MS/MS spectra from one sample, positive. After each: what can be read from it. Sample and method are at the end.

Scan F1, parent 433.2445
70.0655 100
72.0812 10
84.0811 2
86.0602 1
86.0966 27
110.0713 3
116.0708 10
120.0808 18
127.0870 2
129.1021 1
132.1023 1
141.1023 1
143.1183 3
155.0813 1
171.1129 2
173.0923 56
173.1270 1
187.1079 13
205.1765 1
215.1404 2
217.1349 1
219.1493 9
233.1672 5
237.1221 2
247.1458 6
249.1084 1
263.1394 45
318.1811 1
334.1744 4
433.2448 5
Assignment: C22H33N4O5+; most likely C22H32N4O5 as [M+H]+. No structure assigned. RT = 220 s.
Assigned peaks: 433.2448 precursor; 263.1394 C14H19N2O3+; 219.1493 C13H19N2O+; 187.1079 C8H15N2O3+; 173.0923 C7H13N2O3+; 120.0808 C8H10N+; 116.0708 C5H10NO2+; 86.0966 C5H12N+; 72.0812 C4H10N+; 70.0655 C4H8N+

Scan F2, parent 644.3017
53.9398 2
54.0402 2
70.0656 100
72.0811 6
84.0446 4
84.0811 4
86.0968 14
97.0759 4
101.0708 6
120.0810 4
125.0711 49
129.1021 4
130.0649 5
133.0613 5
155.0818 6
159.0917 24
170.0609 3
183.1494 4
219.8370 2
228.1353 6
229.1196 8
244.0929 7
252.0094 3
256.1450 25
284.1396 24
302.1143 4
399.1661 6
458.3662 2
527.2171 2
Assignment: C30H42N7O9+; most likely C30H41N7O9 as [M+H]+. No structure assigned. RT = 267 s.
Ranked candidates for C30H41N7O9 [M+H]+: CC(C)C(NC(=O)C(CCC(N)=O)NC(=O)C(CC(=O)O)NC(=O)C(Cc1c[nH]c2ccccc12)NC(=O)C1CCCN1)C(=O)O (in silico) (19%); not listed (81%)
Assigned peaks: 284.1396 C16H18N3O2+; 256.1450 C15H18N3O+; 244.0929 C9H14N3O5+; 229.1196 C11H13N6+; 228.1353 C10H18N3O3+; 159.0917 C10H11N2+; 155.0818 C7H11N2O2+; 133.0613 C4H9N2O3+; 130.0649 C9H8N+; 129.1021 C6H13N2O+; 125.0711 C6H9N2O+; 120.0810 C8H10N+; 101.0708 C4H9N2O+; 86.0968 C5H12N+; 84.0446 C4H6NO+; 72.0811 C4H10N+; 70.0656 C4H8N+

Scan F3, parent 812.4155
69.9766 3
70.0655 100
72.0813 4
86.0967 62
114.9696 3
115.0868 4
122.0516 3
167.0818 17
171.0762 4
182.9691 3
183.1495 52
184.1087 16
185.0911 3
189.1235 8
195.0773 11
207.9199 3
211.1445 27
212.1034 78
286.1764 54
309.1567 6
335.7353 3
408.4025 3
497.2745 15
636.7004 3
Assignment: Ion formula C35H58N9O13+; adduct and structure open. RT = 282 s.
Assigned peaks: 497.2745 C26H41O9+; 286.1764 C13H24N3O4+; 212.1034 C9H14N3O3+; 211.1445 C11H19N2O2+; 195.0773 C9H11N2O3+; 189.1235 C8H17N2O3+; 184.1087 C8H14N3O2+; 183.1495 C10H19N2O+; 171.0762 C7H11N2O3+; 167.0818 C8H11N2O2+; 86.0967 C5H12N+; 72.0813 C4H10N+; 70.0655 C4H8N+

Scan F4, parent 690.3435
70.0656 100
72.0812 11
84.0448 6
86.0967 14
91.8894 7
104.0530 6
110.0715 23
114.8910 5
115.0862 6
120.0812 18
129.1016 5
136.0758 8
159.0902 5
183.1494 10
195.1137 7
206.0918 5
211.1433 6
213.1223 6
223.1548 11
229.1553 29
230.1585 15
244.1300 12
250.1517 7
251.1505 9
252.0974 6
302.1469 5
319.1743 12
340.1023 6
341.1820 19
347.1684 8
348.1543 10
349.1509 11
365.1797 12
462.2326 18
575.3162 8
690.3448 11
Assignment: C30H49N7NaO10+; most likely C30H49N7O10 as [M+Na]+. No structure assigned. This ion alone may not settle the call. RT = 295 s.
Assigned peaks: 690.3448 precursor; 575.3162 C26H44N6NaO7+; 251.1505 C12H19N4O2+; 250.1517 C8H20N5O4+; 229.1553 C11H21N2O3+; 183.1494 C10H19N2O+; 159.0902 C8H12N2Na+; 136.0758 C8H10NO+; 129.1016 C6H13N2O+; 120.0812 C8H10N+; 115.0862 C5H11N2O+; 110.0715 C5H8N3+; 86.0967 C5H12N+; 84.0448 C4H6NO+; 72.0812 C4H10N+; 70.0656 C4H8N+

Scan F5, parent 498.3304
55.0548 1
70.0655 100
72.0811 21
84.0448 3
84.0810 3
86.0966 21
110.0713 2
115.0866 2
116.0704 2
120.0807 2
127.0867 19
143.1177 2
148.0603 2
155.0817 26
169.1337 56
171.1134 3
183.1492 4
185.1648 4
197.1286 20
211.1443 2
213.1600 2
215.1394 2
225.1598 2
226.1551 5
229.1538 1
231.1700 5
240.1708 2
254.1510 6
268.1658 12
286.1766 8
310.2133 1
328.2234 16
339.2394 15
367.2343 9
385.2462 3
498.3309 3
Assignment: C24H44N5O6+; most likely C24H43N5O6 as [M+H]+. No structure assigned. Likely class: Polypeptides. RT = 295 s.
Assigned peaks: 498.3309 precursor; 367.2343 C18H31N4O4+; 339.2394 C17H31N4O3+; 328.2234 C16H30N3O4+; 286.1766 C13H24N3O4+; 268.1658 C13H22N3O3+; 254.1510 C12H20N3O3+; 231.1700 C11H23N2O3+; 226.1551 C11H20N3O2+; 197.1286 C10H17N2O2+; 183.1492 C10H19N2O+; 169.1337 C9H17N2O+; 155.0817 C7H11N2O2+; 127.0867 C6H11N2O+; 86.0966 C5H12N+; 72.0811 C4H10N+; 70.0655 C4H8N+

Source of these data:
Source: Eggerthella sp
Mass spectrometer: Q Exactive
Preparation in this study: Cultures in 5x-diluted BHI under anaerobic conditions, extracted with methanol-water (1:1 or 4:1) with sulfonamide internal standards; C18 reverse-phase LC-MS on Q Exactive, positive ion mode.
Study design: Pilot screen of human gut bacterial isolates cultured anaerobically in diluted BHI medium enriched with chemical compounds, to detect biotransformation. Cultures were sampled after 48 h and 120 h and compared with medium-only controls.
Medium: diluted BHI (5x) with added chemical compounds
Setting: anaerobic culture
Extract: methanol-water (1:1)
Time: 120 h
Method: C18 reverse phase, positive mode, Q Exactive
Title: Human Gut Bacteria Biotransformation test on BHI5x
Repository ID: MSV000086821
